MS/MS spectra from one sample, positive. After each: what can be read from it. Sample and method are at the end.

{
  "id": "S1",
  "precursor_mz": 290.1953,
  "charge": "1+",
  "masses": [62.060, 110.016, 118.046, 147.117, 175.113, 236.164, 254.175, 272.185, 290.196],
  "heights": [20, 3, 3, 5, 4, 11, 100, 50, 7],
  "ann": ["C2H8NO+", "", "", "C11H15+", "", "C14H22NO2+ (3 H2O lost)", "C14H24NO3+ (2 H2O lost)", "C14H26NO4+ (H2O lost)", "C14H28NO5+ precursor"]
}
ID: C14H28NO5+; most likely C14H27NO5 as [M+H]+. No structure assigned. Estimated probability 0.98. Eluted at 10.0 min.

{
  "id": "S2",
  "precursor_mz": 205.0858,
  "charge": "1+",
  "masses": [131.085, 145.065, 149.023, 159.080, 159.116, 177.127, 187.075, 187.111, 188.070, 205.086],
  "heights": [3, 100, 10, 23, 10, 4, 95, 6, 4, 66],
  "ann": ["", "C10H9O+ (C2H4O2 lost)", "C8H5O3+ (C4H8 lost)", "C11H11O+ (CH2O2 lost)", "", "", "C12H11O2+ (H2O lost)", "", "", "C12H13O3+ precursor"]
}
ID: The ion is C12H13O3+. Estimated probability 1.00. Eluted at 10.4 min.

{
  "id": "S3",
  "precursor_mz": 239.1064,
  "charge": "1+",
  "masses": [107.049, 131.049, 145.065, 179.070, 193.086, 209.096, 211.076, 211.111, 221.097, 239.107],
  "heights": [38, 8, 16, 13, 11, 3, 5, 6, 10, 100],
  "ann": ["C7H7O+", "C9H7O+", "C10H9O+ (C6H6O lost)", "", "", "C15H13O+ (CH2O lost)", "C14H11O2+ (C2H4 lost)", "C15H15O+ (CO lost)", "", "C16H15O2+ precursor"]
}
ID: The ion is C16H15O2+. Estimated probability 1.00. Eluted at 10.4 min.

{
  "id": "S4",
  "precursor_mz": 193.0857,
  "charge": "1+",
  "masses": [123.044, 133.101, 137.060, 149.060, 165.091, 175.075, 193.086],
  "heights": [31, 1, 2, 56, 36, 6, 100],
  "ann": ["C7H7O2+ (C4H6O lost)", "", "", "C9H9O2+ (C2H4O lost)", "C10H13O2+ (CO lost)", "C11H11O2+ (H2O lost)", "C11H13O3+ precursor"]
}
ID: The ion is C11H13O3+. Estimated probability 1.00. Eluted at 10.1 min.

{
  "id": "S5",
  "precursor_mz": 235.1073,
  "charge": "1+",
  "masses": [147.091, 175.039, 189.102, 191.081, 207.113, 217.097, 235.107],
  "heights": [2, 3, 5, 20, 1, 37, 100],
  "ann": ["C9H11N2+ (C3H4O3 lost)", "C10H7O3+ (C2H8N2 lost)", "C11H13N2O+ (CH2O2 lost)", "C10H11N2O2+ (C2H4O lost)", "", "C12H13N2O2+ (H2O lost)", "C12H15N2O3+ precursor"]
}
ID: The ion is C12H15N2O3+. Estimated probability 1.00. Eluted at 10.1 min.

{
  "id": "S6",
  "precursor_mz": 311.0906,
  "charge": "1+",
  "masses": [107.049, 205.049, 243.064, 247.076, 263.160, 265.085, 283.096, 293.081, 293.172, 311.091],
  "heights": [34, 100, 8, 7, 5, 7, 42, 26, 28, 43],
  "ann": ["C7H7O+", "C11H9O4+", "C14H11O4+ (C4H4O lost)", "", "", "C17H13O3+ (CH2O2 lost)", "C17H15O4+ (CO lost)", "C18H13O4+ (H2O lost)", "", "C18H15O5+ precursor"]
}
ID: The ion is C18H15O5+. Estimated probability 0.99. Eluted at 10.2 min.

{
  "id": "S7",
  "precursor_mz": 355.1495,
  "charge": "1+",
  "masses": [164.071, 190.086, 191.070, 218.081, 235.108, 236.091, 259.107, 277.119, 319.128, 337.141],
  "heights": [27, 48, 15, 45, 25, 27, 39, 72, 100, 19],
  "ann": ["C9H10NO2+", "C11H12NO2+", "C11H11O3+", "C12H12NO3+", "C12H15N2O3+", "C12H14NO4+", "C14H15N2O3+ (C2H8O4 lost)", "C14H17N2O4+ (C2H6O3 lost)", "C16H19N2O5+ (2 H2O lost)", ""]
}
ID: C16H23N2O7+; most likely C16H22N2O7 as [M+H]+. No structure assigned. Estimated probability 0.81. Eluted at 10.1 min.

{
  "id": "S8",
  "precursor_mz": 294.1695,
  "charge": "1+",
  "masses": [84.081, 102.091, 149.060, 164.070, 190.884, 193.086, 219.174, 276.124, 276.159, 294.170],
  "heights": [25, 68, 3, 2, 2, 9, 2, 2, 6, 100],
  "ann": ["C5H10N+", "C5H12NO+", "C9H9O2+", "", "", "C11H13O3+", "", "", "C16H22NO3+ (H2O lost)", "C16H24NO4+ precursor"]
}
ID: The ion is C16H24NO4+. Estimated probability 1.00. Eluted at 10.2 min.

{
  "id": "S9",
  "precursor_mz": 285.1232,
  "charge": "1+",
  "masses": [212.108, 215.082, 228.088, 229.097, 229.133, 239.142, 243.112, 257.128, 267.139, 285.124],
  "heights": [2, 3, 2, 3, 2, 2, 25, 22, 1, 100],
  "ann": ["C14H14NO+ (C2H3NO2 lost)", "C12H11N2O2+ (C4H6O lost)", "", "C13H13N2O2+ (C3H4O lost)", "C14H17N2O+ (C2O2 lost)", "", "C14H15N2O2+ (C2H2O lost)", "C15H17N2O2+ (CO lost)", "", "C16H17N2O3+ precursor"]
}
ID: The ion is C16H17N2O3+. Estimated probability 0.99. Eluted at 10.5 min.

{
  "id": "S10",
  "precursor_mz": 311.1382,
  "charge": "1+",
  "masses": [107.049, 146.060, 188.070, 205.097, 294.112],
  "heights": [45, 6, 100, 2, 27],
  "ann": ["C7H7O+", "C9H8NO+", "C11H10NO2+", "C11H13N2O2+", "C18H16NO3+ (NH3 lost)"]
}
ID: [M+H]+ of C18H18N2O3; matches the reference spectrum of O=C(O)C(Cc1c[nH]c2ccccc12)NCc1ccccc1O. Eluted at 10.3 min.

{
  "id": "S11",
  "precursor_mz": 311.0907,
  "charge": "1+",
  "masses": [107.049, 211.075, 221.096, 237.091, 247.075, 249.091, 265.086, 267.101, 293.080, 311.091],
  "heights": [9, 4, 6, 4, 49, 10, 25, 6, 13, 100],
  "ann": ["C7H7O+", "C14H11O2+", "C16H13O+ (C2H2O4 lost)", "C16H13O2+ (C2H2O3 lost)", "C17H11O2+ (CH2O2 + H2O lost)", "C17H13O2+ (CH2O3 lost)", "C17H13O3+ (CH2O2 lost)", "C17H15O3+ (CO2 lost)", "C18H13O4+ (H2O lost)", "C18H15O5+ precursor"]
}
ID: The ion is C18H15O5+. Estimated probability 1.00. Eluted at 10.5 min.

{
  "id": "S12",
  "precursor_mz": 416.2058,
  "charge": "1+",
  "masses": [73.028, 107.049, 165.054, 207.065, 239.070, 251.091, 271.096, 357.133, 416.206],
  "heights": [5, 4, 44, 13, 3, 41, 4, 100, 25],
  "ann": ["C3H5O2+", "C7H7O+", "C9H9O3+", "C11H11O4+", "", "C13H15O5+", "C16H15O4+", "C20H21O6+ (C3H9N lost)", "C23H30NO6+ precursor"]
}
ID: Tentative composition C23H30NO6+. Estimated probability 0.55. Eluted at 10.4 min.

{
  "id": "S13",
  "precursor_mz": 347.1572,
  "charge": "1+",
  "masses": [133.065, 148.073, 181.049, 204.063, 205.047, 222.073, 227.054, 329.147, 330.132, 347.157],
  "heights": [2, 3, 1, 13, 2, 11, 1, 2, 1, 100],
  "ann": ["C9H9O+", "C7H11NNaO+", "C9H9O4+", "C9H11NNaO3+", "C9H10NaO4+", "C9H13NNaO4+", "", "C16H22N2NaO4+ (H2O lost)", "C16H21NNaO5+ (NH3 lost)", "C16H24N2NaO5+ precursor"]
}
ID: C16H24N2NaO5+; most likely C16H24N2O5 as [M+Na]+. No structure assigned. Estimated probability 0.94. Eluted at 10.1 min.

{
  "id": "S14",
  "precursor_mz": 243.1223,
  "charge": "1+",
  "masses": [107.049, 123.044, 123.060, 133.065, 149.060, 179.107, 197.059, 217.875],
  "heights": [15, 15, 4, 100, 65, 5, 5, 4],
  "ann": ["C7H7O+", "C7H7O2+", "", "C9H9O+", "C9H9O2+ (C3H10O3 lost)", "C11H15O2+ (CH2O2 + H2O lost)", "", ""]
}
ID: C12H19O5+; most likely C12H18O5 as [M+H]+. No structure assigned. Estimated probability 0.97. Eluted at 10.0 min.
Candidates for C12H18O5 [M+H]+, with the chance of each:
  0.12 OCC(O)COCC(O)COc1ccccc1 (in silico)
  0.88 none of these

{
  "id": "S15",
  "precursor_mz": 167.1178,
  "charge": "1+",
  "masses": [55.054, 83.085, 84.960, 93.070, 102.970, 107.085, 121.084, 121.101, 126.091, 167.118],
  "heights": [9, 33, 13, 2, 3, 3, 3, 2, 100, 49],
  "ann": ["C4H7+", "C6H11+ (C3H4N2O lost)", "", "", "", "", "", "", "C7H12NO+ (C2H3N lost)", "C9H15N2O+ precursor"]
}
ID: The ion is C9H15N2O+. Estimated probability 1.00. Eluted at 10.3 min.

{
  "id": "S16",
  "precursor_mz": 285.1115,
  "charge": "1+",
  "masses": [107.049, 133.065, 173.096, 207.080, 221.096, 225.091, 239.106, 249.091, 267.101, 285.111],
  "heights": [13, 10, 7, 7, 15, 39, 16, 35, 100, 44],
  "ann": ["C7H7O+", "C9H9O+", "C12H13O+", "C15H11O+ (C2H6O3 lost)", "C16H13O+ (CH2O2 + H2O lost)", "C15H13O2+ (C2H4O2 lost)", "C16H15O2+ (CH2O2 lost)", "C17H13O2+ (2 H2O lost)", "C17H15O3+ (H2O lost)", "C17H17O4+ precursor"]
}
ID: C17H17O4+; most likely C17H16O4 as [M+H]+. No structure assigned. Estimated probability 0.85. Eluted at 10.6 min.

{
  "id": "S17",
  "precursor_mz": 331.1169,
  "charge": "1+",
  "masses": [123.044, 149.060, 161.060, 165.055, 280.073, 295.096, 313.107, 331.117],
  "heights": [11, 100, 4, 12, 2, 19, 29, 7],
  "ann": ["C7H7O2+", "C9H9O2+", "", "C9H9O3+", "", "C18H15O4+ (2 H2O lost)", "C18H17O5+ (H2O lost)", "C18H19O6+ precursor"]
}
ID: C18H19O6+; most likely C18H18O6 as [M+H]+. No structure assigned. Likely class: Furanoid lignans. Estimated probability 0.99. Eluted at 10.3 min.
Candidates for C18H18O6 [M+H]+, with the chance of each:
  0.13 3,4-bis[(3,4-dihydroxyphenyl)methyl]oxolan-2-one, O=C1OCC(Cc2ccc(O)c(O)c2)C1Cc1ccc(O)c(O)c1
  0.06 O=C1OCC(Cc2cc(O)cc(O)c2)C1Cc1cc(O)cc(O)c1 (in silico)
  0.81 none of these

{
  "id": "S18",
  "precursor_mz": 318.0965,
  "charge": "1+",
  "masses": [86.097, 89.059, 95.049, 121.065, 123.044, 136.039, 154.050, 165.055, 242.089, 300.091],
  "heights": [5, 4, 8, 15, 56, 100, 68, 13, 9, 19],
  "ann": ["", "C4H9O2+", "C6H7O+", "C8H9O+", "C7H7O2+", "C7H6NO2+", "C7H8NO3+", "C9H9O3+", "", ""]
}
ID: C16H16NO6+; most likely C16H15NO6 as [M+H]+. No structure assigned. Likely class: Benzene and substituted derivatives. Estimated probability 0.96. Eluted at 10.2 min.

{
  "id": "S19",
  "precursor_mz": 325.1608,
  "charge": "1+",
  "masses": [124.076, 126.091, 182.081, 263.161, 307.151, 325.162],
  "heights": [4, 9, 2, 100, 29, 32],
  "ann": ["", "", "", "C14H24NaO3+ (CH2O3 lost)", "C15H24NaO5+ (H2O lost)", "C15H26NaO6+ precursor"]
}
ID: C15H26NaO6+; most likely C15H26O6 as [M+Na]+. No structure assigned. Estimated probability 0.97. Eluted at 10.2 min.

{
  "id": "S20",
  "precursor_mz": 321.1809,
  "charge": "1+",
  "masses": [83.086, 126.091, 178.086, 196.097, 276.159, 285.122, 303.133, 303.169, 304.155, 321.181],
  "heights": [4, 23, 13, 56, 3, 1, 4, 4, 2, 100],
  "ann": ["C6H11+", "C7H12NO+", "C10H12NO2+", "C10H14NO3+", "C16H22NO3+ (CH3NO lost)", "", "", "C17H23N2O3+ (H2O lost)", "", "C17H25N2O4+ precursor"]
}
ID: Tentative composition C17H25N2O4+. Estimated probability 0.81. Eluted at 10.3 min.

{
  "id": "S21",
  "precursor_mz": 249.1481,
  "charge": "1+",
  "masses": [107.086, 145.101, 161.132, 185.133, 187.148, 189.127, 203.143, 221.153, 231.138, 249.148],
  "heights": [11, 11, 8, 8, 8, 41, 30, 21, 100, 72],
  "ann": ["C8H11+", "C11H13+", "C12H17+ (C3H4O3 lost)", "C14H17+ (CH2O2 + H2O lost)", "C14H19+ (CH2O3 lost)", "C13H17O+ (C2H4O2 lost)", "C14H19O+ (CH2O2 lost)", "C14H21O2+ (CO lost)", "C15H19O2+ (H2O lost)", "C15H21O3+ precursor"]
}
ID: The ion is C15H21O3+. Likely class: Prenol lipids. Estimated probability 1.00. Eluted at 10.3 min.

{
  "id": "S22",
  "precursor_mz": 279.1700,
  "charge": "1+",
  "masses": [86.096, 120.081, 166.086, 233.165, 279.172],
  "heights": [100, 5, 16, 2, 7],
  "ann": ["C5H12N+", "C8H10N+", "C9H12NO2+", "C14H21N2O+ (CH2O2 lost)", "C15H23N2O3+ precursor"]
}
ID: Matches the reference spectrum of H-Leu-Phe-OH. Formula C15H22N2O3, ion [M+H]+, structure N(C(=O)C(N)CC(C)C)C(Cc1ccccc1)C(=O)O. No standard was run, so an isomer is possible. (Organic acids and derivatives > Carboxylic acids and derivatives). Eluted at 10.5 min.

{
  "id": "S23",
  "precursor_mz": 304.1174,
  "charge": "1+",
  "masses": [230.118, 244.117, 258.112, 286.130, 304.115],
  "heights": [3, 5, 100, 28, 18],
  "ann": ["", "", "C15H16NO3+ (CH2O2 lost)", "", "C16H18NO5+ precursor"]
}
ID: The ion is C16H18NO5+. Estimated probability 0.95. Eluted at 10.6 min.

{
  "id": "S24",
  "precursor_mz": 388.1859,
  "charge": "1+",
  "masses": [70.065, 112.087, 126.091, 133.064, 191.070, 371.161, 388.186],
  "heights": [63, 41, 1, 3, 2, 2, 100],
  "ann": ["C4H8N+", "C5H10N3+", "", "C9H9O+", "", "", "C20H26N3O5+ precursor"]
}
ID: Level 4: C20H25N3O5 | [M+H]+. Eluted at 10.5 min.

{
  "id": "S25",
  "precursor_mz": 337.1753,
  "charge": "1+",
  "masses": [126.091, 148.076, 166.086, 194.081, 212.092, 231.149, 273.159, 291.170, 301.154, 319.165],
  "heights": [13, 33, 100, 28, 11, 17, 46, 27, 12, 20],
  "ann": ["C7H12NO+", "C9H10NO+", "C9H12NO2+", "C10H12NO3+", "C10H14NO4+", "C14H19N2O+", "C16H21N2O2+ (CH2O2 + H2O lost)", "C16H23N2O3+ (CH2O2 lost)", "C17H21N2O3+ (2 H2O lost)", "C17H23N2O4+ (H2O lost)"]
}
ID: C17H25N2O5+; most likely C17H24N2O5 as [M+H]+. No structure assigned. Estimated probability 0.84. Eluted at 10.4 min.

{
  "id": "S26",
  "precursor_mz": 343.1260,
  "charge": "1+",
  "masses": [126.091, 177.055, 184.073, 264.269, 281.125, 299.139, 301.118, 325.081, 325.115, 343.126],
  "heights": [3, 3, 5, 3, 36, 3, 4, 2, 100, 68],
  "ann": ["", "", "C10H11NNaO+", "", "C15H18N2NaO2+ (CH2O3 lost)", "", "", "", "C16H18N2NaO4+ (H2O lost)", "C16H20N2NaO5+ precursor"]
}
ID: The ion is C16H20N2NaO5+. Another ion of the same compound would help confirm this. Estimated probability 0.96. Eluted at 10.4 min.

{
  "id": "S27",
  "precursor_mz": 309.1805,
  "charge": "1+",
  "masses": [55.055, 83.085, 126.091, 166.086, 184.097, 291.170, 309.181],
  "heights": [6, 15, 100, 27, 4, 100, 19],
  "ann": ["C4H7+", "C6H11+", "C7H12NO+", "C9H12NO2+", "C9H14NO3+", "C16H23N2O3+ (H2O lost)", "C16H25N2O4+ precursor"]
}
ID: Formula only (level 4): C16H24N2O4, [M+H]+. Eluted at 10.3 min.

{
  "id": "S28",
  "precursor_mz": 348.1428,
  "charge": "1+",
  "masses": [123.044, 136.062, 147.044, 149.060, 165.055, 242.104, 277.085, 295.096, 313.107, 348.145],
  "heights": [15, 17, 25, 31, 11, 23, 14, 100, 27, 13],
  "ann": ["C7H7O2+", "", "C9H7O2+", "C9H9O2+", "C9H9O3+", "", "C18H13O3+ (H9NO3 lost)", "C18H15O4+ (2 H2O + NH3 lost)", "C18H17O5+ (H2O + NH3 lost)", "C18H22NO6+ precursor"]
}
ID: C18H22NO6+; most likely C18H18O6 as [M+NH4]+. No structure assigned. Estimated probability 0.94. Eluted at 10.5 min.
Candidates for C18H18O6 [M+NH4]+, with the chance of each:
  0.12 O=C(O)CC(c1cccc(O)c1)C(CC(=O)O)c1cccc(O)c1 (in silico)
  0.04 O=C(O)CCc1ccc(Oc2cc(CCC(=O)O)ccc2O)cc1
  0.84 none of these

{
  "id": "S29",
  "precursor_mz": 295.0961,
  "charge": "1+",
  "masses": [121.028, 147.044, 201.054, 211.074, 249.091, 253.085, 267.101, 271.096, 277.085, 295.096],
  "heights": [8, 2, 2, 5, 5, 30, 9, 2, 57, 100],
  "ann": ["C7H5O2+", "", "", "C14H11O2+ (C4H4O2 lost)", "C17H13O2+ (CH2O2 lost)", "C16H13O3+ (C2H2O lost)", "C17H15O3+ (CO lost)", "", "C18H13O3+ (H2O lost)", "C18H15O4+ precursor"]
}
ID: The ion is C18H15O4+. Estimated probability 1.00. Possibly an in-source product of S28. Eluted at 10.5 min.

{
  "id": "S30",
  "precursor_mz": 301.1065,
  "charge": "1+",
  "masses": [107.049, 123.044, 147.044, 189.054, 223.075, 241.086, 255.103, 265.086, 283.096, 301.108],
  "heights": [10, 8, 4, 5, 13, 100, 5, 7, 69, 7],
  "ann": ["C7H7O+", "C7H7O2+", "", "C11H9O3+", "C15H11O2+ (C2H6O3 lost)", "C15H13O3+ (C2H4O2 lost)", "", "C17H13O3+ (2 H2O lost)", "C17H15O4+ (H2O lost)", "C17H17O5+ precursor"]
}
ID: The ion is C17H17O5+. Estimated probability 0.99. Eluted at 10.2 min.
Candidates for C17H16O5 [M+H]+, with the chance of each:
  0.06 O=C(O)C=Cc1ccc(O)c(O)c1CCc1ccc(O)cc1
  0.04 O=C1CC(c2ccc(O)c(O)c2)C(Cc2ccc(O)cc2)O1 (in silico)
  0.90 none of these

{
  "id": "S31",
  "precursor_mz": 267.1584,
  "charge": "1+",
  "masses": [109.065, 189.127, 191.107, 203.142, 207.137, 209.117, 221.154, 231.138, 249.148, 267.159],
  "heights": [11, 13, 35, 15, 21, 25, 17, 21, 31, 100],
  "ann": ["C7H9O+", "C13H17O+ (C2H6O3 lost)", "C12H15O2+ (C3H8O2 lost)", "C14H19O+ (CH2O2 + H2O lost)", "C13H19O2+ (C2H4O2 lost)", "C12H17O3+ (C3H6O lost)", "C14H21O2+ (CH2O2 lost)", "C15H19O2+ (2 H2O lost)", "C15H21O3+ (H2O lost)", "C15H23O4+ precursor"]
}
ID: The ion is C15H23O4+. Estimated probability 0.99. Eluted at 10.2 min.

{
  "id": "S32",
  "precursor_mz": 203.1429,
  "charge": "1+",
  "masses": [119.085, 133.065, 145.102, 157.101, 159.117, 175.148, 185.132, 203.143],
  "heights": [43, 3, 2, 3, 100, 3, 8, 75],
  "ann": ["C9H11+ (C5H8O lost)", "", "", "", "C12H15+ (C2H4O lost)", "", "C14H17+ (H2O lost)", "C14H19O+ precursor"]
}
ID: The ion is C14H19O+. Estimated probability 0.99. Eluted at 10.2 min.

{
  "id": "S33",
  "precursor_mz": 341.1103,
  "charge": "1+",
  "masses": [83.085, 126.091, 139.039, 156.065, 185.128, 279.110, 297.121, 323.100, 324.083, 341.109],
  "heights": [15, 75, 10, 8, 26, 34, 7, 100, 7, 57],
  "ann": ["C6H11+", "C7H12NO+", "C7H7O3+", "C7H10NO3+", "", "C15H16N2NaO2+ (CH2O3 lost)", "C15H18N2NaO3+ (CO2 lost)", "C16H16N2NaO4+ (H2O lost)", "C16H15NNaO5+ (NH3 lost)", "C16H18N2NaO5+ precursor"]
}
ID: The ion is C16H18N2NaO5+. Another ion of the same compound would help confirm this. Estimated probability 0.93. Eluted at 10.6 min.

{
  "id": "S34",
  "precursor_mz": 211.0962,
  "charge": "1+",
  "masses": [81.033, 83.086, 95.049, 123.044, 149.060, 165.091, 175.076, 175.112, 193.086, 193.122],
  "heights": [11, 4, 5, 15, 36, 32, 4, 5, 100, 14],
  "ann": ["C5H5O+", "C6H11+", "C6H7O+", "C7H7O2+ (C4H8O2 lost)", "C9H9O2+ (C2H6O2 lost)", "C10H13O2+ (CH2O2 lost)", "C11H11O2+ (2 H2O lost)", "", "C11H13O3+ (H2O lost)", ""]
}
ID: C11H15O4+; most likely C11H14O4 as [M+H]+. No structure assigned. Estimated probability 0.96. Eluted at 10.2 min.
Candidates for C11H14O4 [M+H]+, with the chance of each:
  0.42 O=C(O)CCCCc1cc(O)cc(O)c1
  0.08 5-34DiHydroxyPhenylValeric acid, O=C(O)CCCCc1ccc(O)c(O)c1
  0.50 none of these

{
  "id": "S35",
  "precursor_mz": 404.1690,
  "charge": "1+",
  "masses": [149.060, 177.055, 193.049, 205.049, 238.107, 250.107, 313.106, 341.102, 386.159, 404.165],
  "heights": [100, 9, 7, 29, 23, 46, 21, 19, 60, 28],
  "ann": ["C9H9O2+", "C10H9O3+", "C10H9O4+", "C11H9O4+", "C12H16NO4+", "C13H16NO4+", "C18H17O5+ (C3H9NO2 lost)", "C19H17O6+ (C2H9NO lost)", "C21H24NO6+ (H2O lost)", "C21H26NO7+ precursor"]
}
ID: The ion is C21H26NO7+. Estimated probability 0.99. Eluted at 10.1 min.

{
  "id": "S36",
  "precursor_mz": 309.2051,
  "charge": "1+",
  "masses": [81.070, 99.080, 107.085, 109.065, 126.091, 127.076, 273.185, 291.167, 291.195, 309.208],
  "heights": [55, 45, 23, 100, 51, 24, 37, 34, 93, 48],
  "ann": ["C6H9+", "C6H11O+", "C8H11+", "C7H9O+", "", "C7H11O2+", "C18H25O2+ (2 H2O lost)", "", "C18H27O3+ (H2O lost)", "C18H29O4+ precursor"]
}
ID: The ion is C18H29O4+. Estimated probability 0.95. Eluted at 10.1 min.

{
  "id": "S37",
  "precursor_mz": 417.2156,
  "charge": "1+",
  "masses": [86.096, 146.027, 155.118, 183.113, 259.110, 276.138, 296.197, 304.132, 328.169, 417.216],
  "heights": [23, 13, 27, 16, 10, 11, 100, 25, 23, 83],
  "ann": ["C5H12N+", "C5H8NO2S+", "C8H15N2O+", "C9H15N2O2+", "C11H19N2O3S+", "C11H22N3O3S+", "C15H26N3O3+", "C12H22N3O4S+", "C15H26N3O3S+ (C3H7NO2 lost)", "C18H33N4O5S+ precursor"]
}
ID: The ion is C18H33N4O5S+. Estimated probability 0.99. Eluted at 10.2 min.

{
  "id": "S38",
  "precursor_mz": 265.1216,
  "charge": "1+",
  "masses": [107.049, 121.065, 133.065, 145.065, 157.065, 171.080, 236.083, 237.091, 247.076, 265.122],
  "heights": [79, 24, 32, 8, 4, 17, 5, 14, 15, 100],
  "ann": ["C7H7O+", "C8H9O+", "C9H9O+", "C10H9O+", "C11H9O+", "C12H11O+ (C6H6O lost)", "", "C16H13O2+ (C2H4 lost)", "", "C18H17O2+ precursor"]
}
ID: The ion is C18H17O2+. Estimated probability 1.00. Eluted at 10.6 min.

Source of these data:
Source: Homo sapiens
Run details: treatment: omnivore diet; method: LC-MS/MS positive, data-dependent MS2 setting IE0; extract: wet; material: stool
Project: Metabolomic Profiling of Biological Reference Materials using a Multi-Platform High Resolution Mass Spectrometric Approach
Tags: Metabolomics, Biofluid
